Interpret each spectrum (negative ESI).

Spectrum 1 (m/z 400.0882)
61.9882:101 93.0345:190[C6H5O-] 119.0504:172[C8H7O-] 155.0350:31 163.0399:122[C9H7O3-] 173.0454:999[C7H9O5-] 174.0485:34 191.0560:127[C7H11O6-] 337.0930:292
Result: Precursor ion composition C16H18NO11-; no structure assigned. Collision energy 27.5.

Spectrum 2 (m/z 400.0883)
57.0344:34 59.0138:247[C2H3O2-] 61.9883:85 71.0138:108[C3H3O2-] 85.0296:110[C4H5O2-] 89.0244:74[C3H5O3-] 93.0344:56[C6H5O-] 101.0245:58[C4H5O3-] 109.0297:43[C6H5O2-] 113.0246:58[C5H5O3-] 125.0246:90[C6H5O3-] 137.0244:136[C7H5O3-] 138.0325:82 161.0458:47[C6H9O5-] 163.0403:37 165.0192:114[C8H5O4-] 166.0271:174[C8H6O4-•] 173.0456:66[C7H9O5-] 179.0350:57[C9H7O4-] 191.0561:999[C7H11O6-] 192.0597:37 220.1057:37 269.1032:63[C13H17O6-] 285.0409:39 303.0508:143[C15H11O7- loss of CH7NO4] 304.0580:42 337.0923:178 383.1133:40
Result: Ion formula probably C16H18NO11-. Collision energy 27.5.

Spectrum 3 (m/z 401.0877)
59.0138:122[C2H3O2-] 71.0138:107[C3H3O2-] 85.0295:110[C4H5O2-] 89.0244:31[C3H5O3-] 95.0138:38[C5H3O2-] 99.0088:35[C4H3O3-] 101.0244:36[C4H5O3-] 113.0245:161[C5H5O3-] 125.0245:67 137.0245:108 138.0323:96 165.0193:150 166.0270:45 175.0247:54[C6H7O6-] 177.0194:45 180.0580:50 181.0658:103 183.0448:68 225.0556:999[C14H9O3-] 226.0593:75 401.0872:165[precursor]
Result: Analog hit: Chrysophanol glucuronide | Cc1cc(O)c2c(c1)C(=O)c1cccc(OC3OC(C(=O)O)C(O)C(O)C3O)c1C2=O | [M-H]- | delta -27.9949 | -CO. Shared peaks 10, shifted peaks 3. That gives C20H18O9 ([M-H]-). The formula is firmer than the structure. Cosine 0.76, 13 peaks. Collision energy 27.5.

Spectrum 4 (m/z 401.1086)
59.0137:161[C2H3O2-] 61.9884:188 71.0137:119[C3H3O2-] 87.0087:467[C3H3O3-] 89.0244:104[C3H5O3-] 101.0243:70[C4H5O3-] 113.0245:59[C5H5O3-] 119.0349:48[C4H7O4-] 161.0247:74[C9H5O3-] 163.0401:172[C9H7O3-] 164.0482:107[C9H8O3-•] 166.0272:52 176.0478:90[C10H8O3-•] 178.0640:138[C10H10O3-•] 179.0356:81[C9H7O4-] 179.0712:253[C10H11O3-] 181.0506:81[C9H9O4-] 191.0353:160[C10H7O4-] 193.0503:63[C10H9O4-] 194.0587:63[C10H10O4-•] 203.0337:67 205.0508:58[C11H9O4-] 206.0579:55[C11H10O4-•] 209.0816:74[C11H13O4-] 221.0811:80 247.0244:59 249.0759:55 262.0483:99[C13H10O6-•] 265.0717:490[C13H13O6-] 277.0712:226 295.0822:542[C14H15O7-] 296.0856:62 341.1086:139 355.1040:209[C16H19O9- loss of CH2O2] 383.0981:82[C17H19O10- loss of H2O] 401.1085:999[precursor]
Result: Ion formula C17H21O11-; adduct and structure open. Collision energy 27.5.

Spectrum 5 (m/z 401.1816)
93.0346:60[C6H5O-] 111.0451:58[C6H7O2-] 137.0246:36 155.0351:57[C7H7O4-] 165.0193:44[C8H5O4-] 165.1284:280[C11H17O-] 166.0272:42 173.0455:184[C7H9O5-] 183.1389:999[C11H19O2-] 184.1423:68 191.0561:41[C7H11O6-] 227.1288:830[C12H19O4-] 228.1318:58 401.1813:376[precursor]
Result: Likely formula C19H30O9 ([M-H]-, ion C19H29O9-). Collision energy 27.5.

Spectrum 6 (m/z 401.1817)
59.0137:33 60.9931:45[CHO3-] 67.0189:99[C4H3O-] 71.0138:45[C3H3O2-] 85.0295:83[C4H5O2-] 87.0088:151[C3H3O3-] 93.0346:717[C6H5O-] 111.0452:114[C6H7O2-] 173.0455:232[C7H9O5-] 183.1389:146[C11H19O2-] 191.0560:999[C7H11O6-] 192.0599:36 227.1286:54[C12H19O4-] 401.1813:863[precursor]
Result: Likely formula C19H30O9 ([M-H]-, ion C19H29O9-). Class: Organooxygen compounds. Collision energy 27.5.

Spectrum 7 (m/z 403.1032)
57.0345:52[C3H5O-] 59.0138:58[C2H3O2-] 81.0346:34 83.0138:41[C4H3O2-] 87.0451:280[C4H7O2-] 97.0295:70[C5H5O2-] 109.0296:234[C6H5O2-] 113.0243:33 123.0452:161[C7H7O2-] 125.0245:346[C6H5O3-] 131.0350:595[C5H7O4-] 137.0244:150[C7H5O3-] 139.0402:47[C7H7O3-] 145.0292:82[C9H5O2-] 149.0242:44[C8H5O3-] 151.0401:109[C8H7O3-] 159.0452:54[C10H7O2-] 161.0604:86[C10H9O2-] 165.0197:48[C8H5O4-] 179.0353:59[C9H7O4-] 185.0609:40[C12H9O2-] 187.0399:66[C11H7O3-] 188.0473:33 203.0714:143[C12H11O3-] 205.0503:71[C11H9O4-] 221.0821:35 227.0716:42[C14H11O3-] 241.1085:54 245.0817:186[C14H13O4-] 253.0487:60 271.0610:245[C15H11O5-] 283.1086:67 289.0717:999[C15H13O6-] 290.0758:98 327.0987:55 371.0877:69
Result: Ion formula C20H19O9-; adduct and structure open. Class: Flavonoids. Collision energy 27.5.

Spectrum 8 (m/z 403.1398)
57.0345:60[C3H5O-] 59.0138:302[C2H3O2-] 61.9883:268 71.0138:43[C3H3O2-] 81.0346:35 89.0245:38 93.0345:72[C6H5O-] 97.0294:43[C5H5O2-] 109.0293:144[C6H5O2-] 111.0452:51[C6H7O2-] 123.0090:60 124.0164:36 125.0245:802[C6H5O3-] 137.0244:282[C7H5O3-] 139.0401:207[C7H7O3-] 161.0242:40[C9H5O3-] 164.0111:69 165.0193:237[C8H5O4-] 167.0349:220[C8H7O4-] 173.0453:55[C7H9O5-] 175.0394:37 177.0558:57[C10H9O3-] 179.0350:175[C9H7O4-] 179.0706:66 191.0712:52[C11H11O3-] 203.0346:35 219.0659:209[C12H11O4-] 221.0456:127[C11H9O5-] 261.0761:48 283.1081:55 305.0665:999[C15H13O7- loss of C6H10O] 306.0700:89 327.0981:64 359.1138:166[C19H19O7- loss of C2H4O] 371.0892:48 403.1420:402[precursor]
Result: Ion formula C21H23O8-; adduct and structure open. Class: Flavonoids. Collision energy 27.5.

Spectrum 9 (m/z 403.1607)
57.0343:18[C3H5O-] 59.0138:580[C2H3O2-] 61.9883:116 71.0138:164[C3H3O2-] 73.0294:44[C3H5O2-] 78.9590:22 85.0296:84[C4H5O2-] 87.0087:33[C3H3O3-] 89.0244:95[C3H5O3-] 95.0138:24[C5H3O2-] 101.0245:115[C4H5O3-] 113.0244:63[C5H5O3-] 119.0353:39[C4H7O4-] 121.0657:19 123.0446:19 128.0354:19 131.0349:21[C5H7O4-] 143.0461:19 145.0657:23 150.0683:25 161.0455:34[C6H9O5-] 161.0969:31[C11H13O-] 162.0683:30 163.0762:78[C10H11O2-] 180.0791:66 181.0869:168[C10H13O3-] 223.0975:81[C12H15O4-] 306.0755:21 403.1608:999[precursor]
Result: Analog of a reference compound (CC1=C(COC2OC(CO)C(O)C(O)C2O)C(C(CO)C(=O)O)CC1); mass difference +42.0106, +C2H2O. 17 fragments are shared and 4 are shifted. Likely C18H28O10, observed as [M-H]-. The link is tentative. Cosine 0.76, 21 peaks. Collision energy 27.5.

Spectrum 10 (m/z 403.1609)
59.0138:591[C2H3O2-] 61.9883:37 69.9827:29 71.0138:135[C3H3O2-] 73.0294:21[C3H5O2-] 83.0139:24[C4H3O2-] 85.0295:155[C4H5O2-] 89.0244:58[C3H5O3-] 95.0139:19[C5H3O2-] 101.0245:81[C4H5O3-] 113.0246:64[C5H5O3-] 119.0350:26[C4H7O4-] 123.0089:22 149.0970:23 161.0971:20 163.0766:28 165.0192:22 179.1083:32[C11H15O2-] 193.0134:34 208.0377:83 223.0611:195 223.0977:18[C12H15O4-] 403.1609:999[precursor]
Result: Level 3: related to the [M-H]- ion of 12:4+3O fatty acyl hexoside, O=C(O)CC1CCC(=O)C1CC=CCCOC1OC(CO)C(O)C(O)C1O, with +O (+15.9949 Da). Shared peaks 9, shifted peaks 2. Likely C18H28O10, observed as [M-H]-. Treat the relationship as a lead only. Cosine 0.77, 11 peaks. Collision energy 27.5.

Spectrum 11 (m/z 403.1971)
57.0345:11[C3H5O-] 58.0058:14 59.0138:260[C2H3O2-] 69.0346:9 71.0138:130[C3H3O2-] 71.0501:16[C4H7O-] 72.9932:12 73.0294:10[C3H5O2-] 83.0140:12[C4H3O2-] 85.0295:29[C4H5O2-] 89.0244:120[C3H5O3-] 95.0138:18[C5H3O2-] 101.0244:86[C4H5O3-] 113.0245:43[C5H5O3-] 119.0348:35[C4H7O4-] 123.0815:15 177.1288:9 179.1436:24[C12H19O-] 223.1337:199[C13H19O3-] 224.1380:14 241.1444:22 403.1971:999[precursor]
Result: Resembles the [M-H]- spectrum of 12:4+3O fatty acyl hexoside (O=C(O)CC1CCC(=O)C1CC=CCCOC1OC(CO)C(O)C(O)C1O, m/z 387.1661); the precursor differs by +CH4. (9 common, 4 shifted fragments) Formula C19H32O9, [M-H]-. The formula is firmer than the structure. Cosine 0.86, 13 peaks. Collision energy 27.5.

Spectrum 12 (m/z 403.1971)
57.0345:40[C3H5O-] 59.0138:376[C2H3O2-] 61.9883:74 71.0138:169[C3H3O2-] 83.0138:32[C4H3O2-] 85.0296:45[C4H5O2-] 87.0452:115[C4H7O2-] 89.0244:137[C3H5O3-] 93.0345:30[C6H5O-] 97.0294:29[C5H5O2-] 101.0245:142[C4H5O3-] 109.0296:90[C6H5O2-] 113.0245:81[C5H5O3-] 119.0351:49[C4H7O4-] 123.0450:49[C7H7O2-] 125.0244:135[C6H5O3-] 131.0350:201[C5H7O4-] 137.0242:49[C7H5O3-] 145.0295:31[C9H5O2-] 151.0400:35[C8H7O3-] 161.0608:30[C10H9O2-] 173.0454:27[C7H9O5-] 203.0717:47[C12H11O3-] 205.0499:29 213.0554:43[C13H9O3-] 223.1337:152[C13H19O3-] 229.1444:45[C12H21O4-] 241.0503:357 245.0817:42 271.0610:80 283.1087:58 289.0717:323 313.0711:46 327.0984:42 371.0887:57 403.1961:999[precursor]
Result: Ion formula C19H31O9-; adduct and structure open. Collision energy 27.5.

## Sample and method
Species named by the depositors: Biancaea decapetala
Acquired on: Q Exactive
Dataset: Reference metabolome of Biancaea decapetala, several tissues, redundant spectra removed
